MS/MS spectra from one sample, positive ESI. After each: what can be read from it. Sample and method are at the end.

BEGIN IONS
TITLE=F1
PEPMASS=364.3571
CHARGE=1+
55.0551 24 C4H7+
57.0707 24 C4H9+
67.0551 45 C5H7+
69.0706 94 C5H9+
81.0705 85 C6H9+
83.0862 82 C6H11+
95.0861 100 C7H11+
97.1016 67 C7H13+
109.1016 87 C8H13+
111.1171 18 C8H15+
121.1015 24
123.1172 20
147.1168 22 C11H15+
223.2066 60 C15H27O+ (loss of C9H19N)
END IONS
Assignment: The ion is C24H46NO+.

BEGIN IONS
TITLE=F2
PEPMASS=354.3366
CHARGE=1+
57.0707 33 C4H9+
67.0550 27 C5H7+
69.0705 83 C5H9+
71.0862 73 C5H11+
81.0704 66 C6H9+
83.0862 100 C6H11+
95.0860 73 C7H11+
97.1016 94 C7H13+
109.1017 24 C8H13+
111.1173 19 C8H15+
123.1170 54
155.1430 18 C10H19O+ (loss of C12H25NO)
223.1989 72
223.2106 17
END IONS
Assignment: The ion is C22H44NO2+.

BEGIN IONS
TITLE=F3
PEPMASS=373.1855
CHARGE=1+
67.0550 41 C5H7+
69.0342 40 C4H5O+
81.0341 64 C5H5O+
83.0497 26 C5H7O+
85.0290 24 C4H5O2+
97.0289 25 C5H5O2+
99.0446 18 C5H7O2+
109.1016 100 C8H13+
127.0391 35 C6H7O3+
155.1068 33 C9H15O2+
173.1173 48 C9H17O3+
214.9434 33
214.9566 17
373.1857 37 C18H29O8+ (precursor)
END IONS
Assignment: The ion is C18H29O8+.

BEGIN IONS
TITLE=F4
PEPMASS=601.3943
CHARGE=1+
57.0706 24 C4H9+
67.0550 33 C5H7+
69.0342 19 C4H5O+
71.0862 39 C5H11+
81.0342 35 C5H5O+
83.0497 100 C5H7O+
95.0860 26 C7H11+
97.1017 21 C7H13+
109.1015 58 C8H13+
111.0444 33 C6H7O2+
125.0962 22 C8H13O+
129.0547 29 C6H9O3+
219.0842 24
285.2422 33
END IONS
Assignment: The ion is C32H57O10+.

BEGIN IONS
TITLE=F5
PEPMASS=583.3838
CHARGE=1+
57.0707 50 C4H9+
67.0550 58 C5H7+
69.0342 21 C4H5O+
69.0706 19 C5H9+
71.0862 45 C5H11+
81.0341 61 C5H5O+
81.0705 30 C6H9+
85.1018 32 C6H13+
95.0860 42 C7H11+
97.1017 20 C7H13+
109.1016 100 C8H13+
111.0444 21 C6H7O2+
127.0392 19 C6H7O3+
215.9572 25
END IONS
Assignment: The ion is C32H55O9+. This ion alone may not settle the call.

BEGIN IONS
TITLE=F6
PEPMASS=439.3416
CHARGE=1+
57.0706 27 C4H9+
67.0549 61 C5H7+
69.0706 10 C5H9+
71.0862 25 C5H11+
81.0705 19 C6H9+
83.0862 10 C6H11+
85.1018 16 C6H13+
95.0861 29 C7H11+
97.1017 5 C7H13+
109.1015 100 C8H13+
119.0858 6 C9H11+
123.1170 5
155.1067 7 C9H15O2+
173.1173 6 C9H17O3+
END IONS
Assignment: Best ion formula, uncertain: C26H47O5+.

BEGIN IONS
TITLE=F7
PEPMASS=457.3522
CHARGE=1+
57.0706 42 C4H9+
67.0549 22 C5H7+
71.0861 31 C5H11+
93.0672 25
95.0856 32 C7H11+
97.9386 20
109.1016 100 C8H13+
115.8966 31
118.9918 24
171.1651 22
243.8028 23
296.2356 28
329.3958 24
END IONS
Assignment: The ion is C26H49O6+.

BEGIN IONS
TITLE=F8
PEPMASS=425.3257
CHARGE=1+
57.0706 17 C4H9+
67.0550 14 C5H7+
69.0706 3
71.0862 17 C5H11+
81.0705 11 C6H9+
83.0862 2
84.0814 5
85.1019 11 C6H13+
93.0704 3
95.0861 100 C7H11+
109.1015 8 C8H13+
123.1169 3
159.1020 2
223.0093 7
END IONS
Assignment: The ion is C25H45O5+.

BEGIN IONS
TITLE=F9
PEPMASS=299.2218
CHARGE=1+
57.0344 16 C3H5O+
57.0707 33 C4H9+
67.0551 14 C5H7+
69.0707 20 C5H9+
71.0863 99 C5H11+
81.0706 25 C6H9+
83.0862 25 C6H11+
85.1018 13 C6H13+
95.0861 45 C7H11+
97.1018 15 C7H13+
99.0810 100 C6H11O+
109.1017 30 C8H13+ (loss of C9H18O4)
123.1173 23
223.1884 14
END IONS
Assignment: The ion is C17H31O4+.

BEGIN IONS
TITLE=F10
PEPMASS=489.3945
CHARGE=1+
55.0551 23 C4H7+
67.0550 74 C5H7+
69.0707 42 C5H9+
81.0706 94 C6H9+
83.0862 39 C6H11+
93.0705 33 C7H9+
95.0861 100 C7H11+
97.1018 23 C7H13+
107.0860 43 C8H11+
109.1016 73 C8H13+
121.1015 53
123.1171 24
133.1013 24 C10H13+
135.1169 28
END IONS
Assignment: The ion is C31H53O4+.

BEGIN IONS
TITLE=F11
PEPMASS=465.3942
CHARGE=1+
55.0551 21 C4H7+
57.0707 61 C4H9+
67.0549 38 C5H7+
69.0706 39 C5H9+
71.0863 57 C5H11+
81.0706 59 C6H9+
83.0862 63 C6H11+
85.1018 36 C6H13+
95.0861 100 C7H11+
97.1018 20 C7H13+
109.1017 54 C8H13+
121.1017 36
191.0639 77
223.1968 20
END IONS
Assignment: Ion C29H53O4+, likely [M+H-H2O]+ of C29H54O5; structure open. Likely class: Glycerolipids.

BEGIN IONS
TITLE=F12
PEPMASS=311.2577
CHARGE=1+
55.0550 46 C4H7+
57.0343 40 C3H5O+
67.0550 57 C5H7+
69.0706 100 C5H9+
81.0706 83 C6H9+
83.0862 95 C6H11+
93.0705 38 C7H9+
95.0861 74 C7H11+
97.1018 67 C7H13+
109.1016 35 C8H13+
121.1015 55
135.1169 43
215.0387 44
311.2581 50 C19H35O3+ (precursor)
END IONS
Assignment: The ion is C19H35O3+. Likely class: Glycerolipids.

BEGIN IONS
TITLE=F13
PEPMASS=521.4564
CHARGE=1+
55.0551 26 C4H7+
57.0707 79 C4H9+
67.0550 52 C5H7+
69.0707 65 C5H9+
71.0863 68 C5H11+
81.0706 84 C6H9+
83.0862 55 C6H11+
85.1019 42 C6H13+
95.0862 100 C7H11+
97.1018 37 C7H13+
109.1016 44 C8H13+
121.1016 31
123.1172 22
135.1171 27
END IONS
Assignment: Ion C33H61O4+, likely [M+H-H2O]+ of C33H62O5; structure open. Likely class: Glycerolipids.

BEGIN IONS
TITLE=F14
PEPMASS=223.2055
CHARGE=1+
55.0186 24 C3H3O+ (loss of C12H24)
57.0343 20 C3H5O+ (loss of C12H22)
67.0550 19 C5H7+ (loss of C10H20O)
81.0705 55 C6H9+ (loss of C9H18O)
83.0861 18 C6H11+ (loss of C9H16O)
85.1019 25 C6H13+ (loss of C9H14O)
95.0860 30 C7H11+ (loss of C8H16O)
97.1016 15 C7H13+ (loss of C8H14O)
113.0967 21 C7H13O+ (loss of C8H14)
123.1170 20
125.0964 64 C8H13O+ (loss of C7H14)
135.1171 16
141.1275 100 C9H17O+ (loss of C6H10)
223.2058 53 C15H27O+ (precursor)
END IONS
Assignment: Ion C15H27O+, likely [M+H]+ of C15H26O; structure open.

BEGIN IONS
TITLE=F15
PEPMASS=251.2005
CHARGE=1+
55.0551 32 C4H7+ (loss of C12H20O2)
67.0549 65 C5H7+ (loss of C11H20O2)
81.0706 54 C6H9+ (loss of C10H18O2)
93.0704 54 C7H9+ (loss of C9H18O2)
95.0861 82 C7H11+ (loss of C9H16O2)
97.1018 40 C7H13+ (loss of C9H14O2)
107.0859 45 C8H11+ (loss of C8H16O2)
109.1014 63 C8H13+ (loss of C8H14O2)
121.1014 37
123.1172 34
125.0963 100 C8H13O+ (loss of C8H14O)
135.1171 33
155.1068 35 C9H15O2+ (loss of C7H12)
251.2006 69 C16H27O2+ (precursor)
END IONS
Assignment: The ion is C16H27O2+.

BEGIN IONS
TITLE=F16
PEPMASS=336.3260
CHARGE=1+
55.0551 29 C4H7+
67.0549 44 C5H7+
69.0706 63 C5H9+
81.0706 83 C6H9+
83.0862 61 C6H11+
93.0705 27 C7H9+
95.0860 100 C7H11+
97.1017 53 C7H13+
109.1015 70 C8H13+
111.1172 25 C8H15+
121.1015 32
123.1172 27
133.1015 25 C10H13+
319.3000 24
END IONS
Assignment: The ion is C22H42NO+.

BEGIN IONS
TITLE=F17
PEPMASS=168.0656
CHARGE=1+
68.9327 3
69.0706 78 C5H9+ (loss of C3HNO3)
70.0659 11 C4H8N+ (loss of C4H2O3)
76.0859 3
84.9603 34
95.0496 7 C6H7O+ (loss of C2H3NO2)
97.0653 23 C6H9O+ (loss of C2HNO2)
112.0762 23 C6H10NO+ (loss of C2O2)
123.0444 6 C7H7O2+ (loss of CH3NO)
126.9722 7
140.0707 100 C7H10NO2+ (loss of CO)
141.0549 5 C7H9O3+ (loss of HCN)
146.8301 3
168.0659 35 C8H10NO3+ (precursor)
END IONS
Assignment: The ion is C8H10NO3+.

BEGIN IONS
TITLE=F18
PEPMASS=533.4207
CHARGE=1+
67.0550 49 C5H7+
69.0706 48 C5H9+
81.0706 100 C6H9+
83.0862 40 C6H11+
93.0705 47 C7H9+
95.0861 98 C7H11+
107.0860 47 C8H11+
109.1016 69 C8H13+
119.0859 69 C9H11+
121.1015 62
123.1172 35
133.1014 30 C10H13+
135.1171 50
441.3731 38
END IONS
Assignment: The ion is C33H57O5+. Likely class: Glycerolipids.

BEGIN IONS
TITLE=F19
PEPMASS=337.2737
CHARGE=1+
55.0550 20 C4H7+
57.0343 11 C3H5O+
67.0549 68 C5H7+
69.0706 39 C5H9+
81.0705 100 C6H9+
83.0862 44 C6H11+
93.0704 18 C7H9+
95.0860 92 C7H11+
97.1016 23 C7H13+
107.0859 19 C8H11+
109.1017 54 C8H13+
121.1013 22
123.1171 10
337.2738 21 C21H37O3+ (precursor)
END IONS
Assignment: The ion is C21H37O3+.

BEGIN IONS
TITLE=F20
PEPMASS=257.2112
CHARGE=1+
57.0343 34 C3H5O+
57.0707 100 C4H9+
67.0549 14 C5H7+ (loss of C10H22O3)
71.0862 58 C5H11+ (loss of C10H18O3)
81.0705 22 C6H9+ (loss of C9H20O3)
83.0862 21 C6H11+ (loss of C9H18O3)
85.1018 40 C6H13+ (loss of C9H16O3)
89.0603 12
95.0861 54 C7H11+ (loss of C8H18O3)
103.0758 11 C5H11O2+ (loss of C10H18O)
109.1016 32 C8H13+ (loss of C7H16O3)
183.1745 11 C12H23O+ (loss of C3H6O2)
201.1849 15
257.2112 40 C15H29O3+ (precursor)
END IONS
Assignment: Lipid MG 12:0 (C15H30O4, [M+H-H2O]+), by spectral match. Class: monoacylglycerol.

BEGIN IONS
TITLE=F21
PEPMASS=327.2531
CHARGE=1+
57.0707 100 C4H9+
67.0551 19 C5H7+
69.0706 22 C5H9+
81.0705 26 C6H9+
83.0862 19 C6H11+
95.0862 41 C7H11+
97.1017 20 C7H13+
109.1016 46 C8H13+
111.1173 10 C8H15+
123.1170 15
127.1119 75 C8H15O+
215.2626 26
215.2759 30
217.1954 11 C16H25+ (loss of C3H10O4)
END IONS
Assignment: The ion is C19H35O4+.

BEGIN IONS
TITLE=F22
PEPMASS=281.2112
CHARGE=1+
55.0551 25 C4H7+
57.0343 26 C3H5O+
67.0550 47 C5H7+
69.0706 39 C5H9+
81.0706 89 C6H9+
83.0862 30 C6H11+ (loss of C11H18O3)
95.0861 100 C7H11+ (loss of C10H18O3)
97.1018 27 C7H13+ (loss of C10H16O3)
107.0860 36 C8H11+ (loss of C9H18O3)
109.1016 58 C8H13+ (loss of C9H16O3)
121.1015 20
123.1172 19
133.1014 27 C10H13+ (loss of C7H16O3)
281.2112 30 C17H29O3+ (precursor)
END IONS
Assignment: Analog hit: FA 18:1;O2 | [M+H-H2O]+ | delta -16.0313 | -CH4. That gives C17H29O3+. The link is tentative.

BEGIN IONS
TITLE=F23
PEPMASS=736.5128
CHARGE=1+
67.0550 55 C5H7+
69.0706 73 C5H9+
81.0706 95 C6H9+
83.0862 68 C6H11+
93.0705 29 C7H9+
95.0861 100 C7H11+
97.1017 61 C7H13+
109.1016 44 C8H13+
121.1015 69
123.1171 33
135.1170 66
237.2214 43
285.2426 34
547.4724 57
END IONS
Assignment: Lipid: PG 32:2 (C38H71O10P, [M+NH4]+).

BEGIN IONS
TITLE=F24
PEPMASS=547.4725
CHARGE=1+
55.0550 40 C4H7+
67.0550 65 C5H7+
69.0706 94 C5H9+
79.0549 22 C6H7+
81.0706 100 C6H9+
83.0862 67 C6H11+
93.0705 40 C7H9+
95.0861 89 C7H11+
97.1018 49 C7H13+
107.0860 29 C8H11+
109.1016 37 C8H13+
111.1172 19 C8H15+
121.1015 62
135.1170 47
END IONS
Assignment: The ion is C35H63O4+. Likely class: Glycerolipids. Possibly an in-source product of F23.

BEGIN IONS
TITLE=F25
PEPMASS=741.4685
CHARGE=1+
55.0550 3
67.0550 4
69.0707 6 C5H9+
81.0705 6 C6H9+
83.0863 5 C6H11+
95.0862 6 C7H11+
97.1019 4 C7H13+
109.1017 3
121.1015 6
135.1169 5
176.9924 7 C3H7NaO5P+
195.0031 100 C3H9NaO6P+
547.4710 4
END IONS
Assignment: Ion C38H71NaO10P+, likely [M+Na]+ of C38H71O10P; structure open. Likely class: Glycerophospholipids.

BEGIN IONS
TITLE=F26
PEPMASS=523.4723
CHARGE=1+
55.0550 10 C4H7+
57.0707 100 C4H9+
67.0549 24 C5H7+
69.0706 29 C5H9+
71.0862 91 C5H11+
81.0705 50 C6H9+
83.0861 26 C6H11+
85.1018 54 C6H13+
95.0861 80 C7H11+
97.1016 18 C7H13+
109.1015 38 C8H13+
111.1171 6 C8H15+
123.1170 16
137.1326 5 C10H17+
END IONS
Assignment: Ion C33H63O4+, likely [M+H-H2O]+ of C33H64O5; structure open. Likely class: Glycerolipids.

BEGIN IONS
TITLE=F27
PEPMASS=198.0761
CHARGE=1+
74.0972 7
81.0704 3
95.0496 5 C6H7O+ (loss of C3H5NO3)
98.0968 4
109.0652 3
124.0759 31 C7H10NO+ (loss of C2H2O3)
127.0755 5 C7H11O2+ (loss of C2HNO2)
141.0006 13
142.0861 5 C7H12NO2+ (loss of C2O2)
152.0707 11 C8H10NO2+ (loss of CH2O2)
170.0812 100 C8H12NO3+ (loss of CO)
171.0846 4
179.1066 4
198.0761 44 C9H12NO4+ (precursor)
END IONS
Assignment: The ion is C9H12NO4+.

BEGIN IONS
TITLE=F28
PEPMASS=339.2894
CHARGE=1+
55.0550 44 C4H7+
57.0342 43 C3H5O+
57.0707 42 C4H9+
67.0549 38 C5H7+
69.0706 100 C5H9+
81.0705 61 C6H9+
83.0862 84 C6H11+
95.0860 88 C7H11+
97.1017 62 C7H13+
107.0860 24 C8H11+
109.1016 49 C8H13+
111.1171 32 C8H15+
121.1015 48
135.1171 34
END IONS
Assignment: The ion is C21H39O3+. Likely class: Glycerolipids. Possibly formed in the source.

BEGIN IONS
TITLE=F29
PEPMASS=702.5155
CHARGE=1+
67.0551 31 C5H7+
81.0706 51 C6H9+
83.0862 35 C6H11+
95.0861 67 C7H11+
97.1018 44 C7H13+
109.1016 45 C8H13+
121.1013 44
123.1172 28
135.1170 37
271.2270 100
283.2268 84
285.2427 51
297.2422 50
309.2425 49
END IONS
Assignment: monogalactosyldiacylglycerol; MGDG 29:2; C38H68O10; [M+NH4]+. Only the total of carbons and double bonds is known.

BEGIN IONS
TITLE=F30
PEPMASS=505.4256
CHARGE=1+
57.0707 47 C4H9+
67.0550 61 C5H7+
69.0707 36 C5H9+
71.0863 43 C5H11+
81.0706 78 C6H9+
83.0862 22 C6H11+
85.1019 26 C6H13+
93.0705 23 C7H9+
95.0861 100 C7H11+
97.1018 20 C7H13+
109.1017 61 C8H13+
121.1015 25
123.1172 21
135.1171 18
END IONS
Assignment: The ion is C32H57O4+.
